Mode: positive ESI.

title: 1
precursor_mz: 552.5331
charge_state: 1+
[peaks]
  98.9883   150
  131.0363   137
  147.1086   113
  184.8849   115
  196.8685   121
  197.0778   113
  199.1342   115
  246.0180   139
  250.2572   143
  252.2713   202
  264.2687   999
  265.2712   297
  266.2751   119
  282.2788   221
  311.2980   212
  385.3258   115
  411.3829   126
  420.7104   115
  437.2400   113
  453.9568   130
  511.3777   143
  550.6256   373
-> ceramide; Cer 18:1;O2/17:0; C35H69NO3; [M+H]+. RT 9.3 min.
Annotated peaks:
m/z 199.1342 C11H19O3+
m/z 264.2687 C18H34N+
m/z 282.2788 C18H36NO+
m/z 411.3829 C26H51O3+

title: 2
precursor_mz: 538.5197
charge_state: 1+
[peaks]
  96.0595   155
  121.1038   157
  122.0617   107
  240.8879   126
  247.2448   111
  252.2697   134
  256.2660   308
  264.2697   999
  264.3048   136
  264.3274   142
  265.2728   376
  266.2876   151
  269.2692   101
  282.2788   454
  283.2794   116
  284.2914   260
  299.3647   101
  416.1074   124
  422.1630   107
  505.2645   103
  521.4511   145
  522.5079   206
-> Cer 18:1;O2/16:0, C34H67NO3, [M+H]+; ceramide by its class-specific fragments. Double-bond positions are not determined. RT 9.4 min.
Annotated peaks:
m/z 252.2697 C17H34N+
m/z 264.2697 C18H34N+
m/z 282.2788 C18H36NO+

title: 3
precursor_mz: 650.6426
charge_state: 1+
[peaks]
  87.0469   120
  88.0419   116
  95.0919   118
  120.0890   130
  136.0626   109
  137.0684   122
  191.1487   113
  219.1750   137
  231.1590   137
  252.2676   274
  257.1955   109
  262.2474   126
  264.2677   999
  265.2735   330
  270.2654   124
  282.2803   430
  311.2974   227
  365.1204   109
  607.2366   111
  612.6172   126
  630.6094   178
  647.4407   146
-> Fragments are those of a ceramide. Mass fits Cer 18:1;O2/24:0, C42H83NO3, as [M+H]+. RT 9.6 min.
Annotated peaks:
m/z 219.1750 C15H23O+
m/z 252.2676 C17H34N+
m/z 264.2677 C18H34N+
m/z 282.2803 C18H36NO+

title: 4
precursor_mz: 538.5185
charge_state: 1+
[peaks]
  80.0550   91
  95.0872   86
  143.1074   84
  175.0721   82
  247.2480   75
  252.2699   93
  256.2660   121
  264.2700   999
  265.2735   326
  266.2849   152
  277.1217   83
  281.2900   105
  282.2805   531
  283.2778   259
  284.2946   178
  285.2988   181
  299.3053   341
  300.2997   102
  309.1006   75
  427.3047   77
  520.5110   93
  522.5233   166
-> ceramide; Cer 18:1;O2/16:0; C34H67NO3; [M+H]+. RT 9.9 min.
Annotated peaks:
m/z 143.1074 C8H15O2+
m/z 252.2699 C17H34N+
m/z 264.2700 C18H34N+
m/z 266.2849 C18H36N+
m/z 282.2805 C18H36NO+
m/z 284.2946 C18H38NO+
m/z 520.5110 C34H66NO2+ loss of H2O

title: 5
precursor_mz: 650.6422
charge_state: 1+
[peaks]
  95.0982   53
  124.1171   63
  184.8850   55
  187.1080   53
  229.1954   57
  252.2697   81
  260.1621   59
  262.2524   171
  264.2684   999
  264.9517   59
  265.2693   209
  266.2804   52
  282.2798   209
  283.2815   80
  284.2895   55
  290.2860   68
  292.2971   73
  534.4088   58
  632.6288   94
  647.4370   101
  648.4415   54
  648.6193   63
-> ceramide; Cer 18:1;O2/24:0; C42H83NO3; [M+H]+. RT 10.1 min.
Annotated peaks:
m/z 229.1954 C17H25+
m/z 252.2697 C17H34N+
m/z 262.2524 C18H32N+
m/z 264.2684 C18H34N+
m/z 282.2798 C18H36NO+
m/z 290.2860 C20H36N+
m/z 632.6288 C42H82NO2+ loss of H2O

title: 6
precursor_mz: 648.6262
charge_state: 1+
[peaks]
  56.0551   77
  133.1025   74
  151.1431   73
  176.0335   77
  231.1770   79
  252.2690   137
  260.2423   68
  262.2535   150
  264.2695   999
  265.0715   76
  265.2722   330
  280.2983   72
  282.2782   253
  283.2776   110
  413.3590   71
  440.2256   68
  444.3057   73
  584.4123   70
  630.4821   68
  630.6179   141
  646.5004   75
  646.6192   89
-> Fragments are those of a ceramide. Mass fits Cer 18:1;O2/24:1, C42H81NO3, as [M+H]+. RT 10.2 min.
Annotated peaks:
m/z 133.1025 C10H13+
m/z 252.2690 C17H34N+
m/z 262.2535 C18H32N+
m/z 264.2695 C18H34N+
m/z 280.2983 C19H38N+
m/z 282.2782 C18H36NO+
m/z 630.6179 C42H80NO2+ loss of H2O

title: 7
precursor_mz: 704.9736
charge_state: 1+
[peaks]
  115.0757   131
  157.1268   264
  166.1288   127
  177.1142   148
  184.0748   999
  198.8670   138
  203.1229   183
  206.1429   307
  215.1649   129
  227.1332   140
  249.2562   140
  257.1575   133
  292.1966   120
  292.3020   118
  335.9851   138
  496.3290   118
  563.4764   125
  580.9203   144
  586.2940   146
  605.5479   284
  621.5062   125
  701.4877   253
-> Best formula C18H21BrF2N4O16 as [M+K]+; not identified further. RT 10.5 min.
Annotated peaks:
m/z 115.0757 C6H11O2+
m/z 215.1649 C10H20FN4+

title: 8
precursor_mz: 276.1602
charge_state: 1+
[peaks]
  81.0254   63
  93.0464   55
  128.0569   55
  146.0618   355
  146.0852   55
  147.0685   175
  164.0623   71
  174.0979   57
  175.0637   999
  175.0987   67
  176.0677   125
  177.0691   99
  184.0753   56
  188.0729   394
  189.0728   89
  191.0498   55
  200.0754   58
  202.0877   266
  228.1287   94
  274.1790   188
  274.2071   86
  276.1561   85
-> Ion C16H22NO3+, likely [M+H]+ of C16H21NO3; structure open. Class: Quinolines and derivatives. RT 10.7 min.
Possible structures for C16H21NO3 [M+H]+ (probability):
3-hydroxy-2-(7-hydroxyheptyl)-1H-quinolin-4-one, OCCCCCCCc1nc2ccccc2c(O)c1O (in silico) (11%)
CCCC(O)CCCc1nc2ccccc2c(O)c1O (in silico) (3%)
not listed (86%)
Annotated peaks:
m/z 177.0691 C14H9+ loss of C2H13NO3
m/z 202.0877 C12H12NO2+ loss of C4H10O

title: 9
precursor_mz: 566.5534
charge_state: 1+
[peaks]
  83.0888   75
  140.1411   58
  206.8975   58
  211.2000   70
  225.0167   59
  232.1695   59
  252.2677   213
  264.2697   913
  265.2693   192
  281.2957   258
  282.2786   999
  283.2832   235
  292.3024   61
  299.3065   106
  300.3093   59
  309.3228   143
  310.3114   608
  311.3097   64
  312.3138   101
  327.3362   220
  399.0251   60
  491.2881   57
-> Head-group and chain ions give ceramide: Cer 18:1;O2/18:0, C36H71NO3, [M+H]+. RT 10.9 min.
Annotated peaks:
m/z 252.2677 C17H34N+
m/z 264.2697 C18H34N+
m/z 282.2786 C18H36NO+
m/z 292.3024 C20H38N+
m/z 310.3114 C20H40NO+

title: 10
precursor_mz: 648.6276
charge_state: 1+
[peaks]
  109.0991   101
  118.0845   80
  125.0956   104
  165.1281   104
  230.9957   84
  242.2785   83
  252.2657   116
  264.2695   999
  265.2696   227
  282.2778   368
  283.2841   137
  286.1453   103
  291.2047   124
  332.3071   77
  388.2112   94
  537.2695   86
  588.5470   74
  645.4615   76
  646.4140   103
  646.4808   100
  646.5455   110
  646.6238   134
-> ceramide; Cer 18:1;O2/24:1; C42H81NO3; [M+H]+. RT 11.0 min.
Annotated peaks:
m/z 125.0956 C8H13O+
m/z 165.1281 C11H17O+
m/z 264.2695 C18H34N+
m/z 282.2778 C18H36NO+

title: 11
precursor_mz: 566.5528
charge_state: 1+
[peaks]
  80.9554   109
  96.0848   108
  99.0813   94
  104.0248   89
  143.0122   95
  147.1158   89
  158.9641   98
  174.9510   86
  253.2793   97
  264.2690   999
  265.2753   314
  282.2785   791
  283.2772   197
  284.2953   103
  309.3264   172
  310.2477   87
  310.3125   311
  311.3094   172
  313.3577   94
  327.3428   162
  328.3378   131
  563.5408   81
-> Cer 18:1;O2/18:0, C36H71NO3, [M+H]+; ceramide by its class-specific fragments. Double-bond positions are not determined. RT 11.5 min.
Annotated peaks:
m/z 99.0813 C6H11O+
m/z 147.1158 C11H15+
m/z 264.2690 C18H34N+
m/z 282.2785 C18H36NO+
m/z 284.2953 C18H38NO+
m/z 310.3125 C20H40NO+

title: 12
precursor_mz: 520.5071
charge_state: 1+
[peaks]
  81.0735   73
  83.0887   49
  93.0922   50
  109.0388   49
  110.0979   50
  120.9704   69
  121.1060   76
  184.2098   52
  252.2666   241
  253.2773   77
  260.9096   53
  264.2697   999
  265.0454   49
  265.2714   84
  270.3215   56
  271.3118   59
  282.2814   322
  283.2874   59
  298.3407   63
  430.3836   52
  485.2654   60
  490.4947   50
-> Head-group and chain ions give ceramide: Cer 18:1;O2/16:0, C34H67NO3, [M+H-H2O]+. Double-bond positions are not determined. RT 12.5 min.
Annotated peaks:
m/z 252.2666 C17H34N+
m/z 264.2697 C18H34N+
m/z 282.2814 C18H36NO+
m/z 490.4947 C33H64NO+ loss of CH2O

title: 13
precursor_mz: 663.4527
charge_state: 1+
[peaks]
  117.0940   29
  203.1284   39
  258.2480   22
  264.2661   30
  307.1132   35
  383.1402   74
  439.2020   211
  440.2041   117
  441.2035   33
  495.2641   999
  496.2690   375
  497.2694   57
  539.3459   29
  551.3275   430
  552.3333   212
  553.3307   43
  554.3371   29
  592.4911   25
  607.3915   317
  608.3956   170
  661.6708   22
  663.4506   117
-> [M+H]+, C42H63O4P, CC(C)(C)c1ccc(OP(=O)(Oc2ccc(C(C)(C)C)cc2C(C)(C)C)Oc2ccc(C(C)(C)C)cc2C(C)(C)C)c(C(C)(C)C)c1, Tris(2,4-di-tert-butylphenyl)phosphate [level 2]. (Organic acids and derivatives / Organic phosphoric acids and derivatives). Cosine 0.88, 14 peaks. RT 12.9 min.
Annotated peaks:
m/z 383.1402 C22H24O4P+
m/z 439.2020 C26H32O4P+
m/z 495.2641 C30H40O4P+
m/z 551.3275 C34H48O4P+
m/z 607.3915 C38H56O4P+ loss of C4H8
m/z 663.4506 precursor

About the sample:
Organism listed for the study: Homo sapiens
Acquired on: maXis
Preparation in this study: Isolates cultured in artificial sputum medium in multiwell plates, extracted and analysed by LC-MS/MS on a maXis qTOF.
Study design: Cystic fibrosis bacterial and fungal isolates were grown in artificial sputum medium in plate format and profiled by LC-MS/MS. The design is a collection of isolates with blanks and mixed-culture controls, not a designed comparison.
Medium: artificial sputum medium
Material: culture
Project: CF Strains ASM Media
Repository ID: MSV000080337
